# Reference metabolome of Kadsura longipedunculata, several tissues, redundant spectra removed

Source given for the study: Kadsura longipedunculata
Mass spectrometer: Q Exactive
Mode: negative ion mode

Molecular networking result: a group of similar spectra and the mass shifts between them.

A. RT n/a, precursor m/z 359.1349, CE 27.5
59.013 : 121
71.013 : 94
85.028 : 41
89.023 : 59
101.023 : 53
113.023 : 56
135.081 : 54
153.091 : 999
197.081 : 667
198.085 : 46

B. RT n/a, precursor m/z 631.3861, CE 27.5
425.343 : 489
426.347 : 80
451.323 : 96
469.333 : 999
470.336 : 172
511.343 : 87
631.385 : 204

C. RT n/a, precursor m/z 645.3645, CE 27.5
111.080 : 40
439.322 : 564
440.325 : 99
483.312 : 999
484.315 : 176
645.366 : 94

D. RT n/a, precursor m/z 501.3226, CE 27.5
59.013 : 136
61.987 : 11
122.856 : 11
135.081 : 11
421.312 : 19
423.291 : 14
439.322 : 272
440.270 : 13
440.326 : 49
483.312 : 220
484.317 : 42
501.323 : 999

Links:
B - A: 272.251 (+C20H32)
C - A: 286.230 (+C20H30O)
C - D: 144.042 (+C6H8O4)

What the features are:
A: [M-H]- of Deoxyloganic acid (Not validated) (C16H24O9); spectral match. C12CCC(C)C1C(OC1OC(CO)C(O)C(O)C1O)OC=C2C(=O)O Stereochemistry is not determined. (Lipids and lipid-like molecules / Prenol lipids)
B: Ion C36H55O9-, likely [M-H]- of C36H56O9; structure open.
C: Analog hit: Ilexsaponin A1 | CC1CCC2(C(=O)OC3OC(CO)C(O)C(O)C3O)CCC3(C)C(=CCC4C5(C)CCC(O)C(C)(C(=O)O)C5CCC43C)C2C1(C)O | [M-H]- | delta -18.0106 | -H2O. That gives C36H53O10-. The link is tentative.
D: Composition C30H45O6-; not identified further.
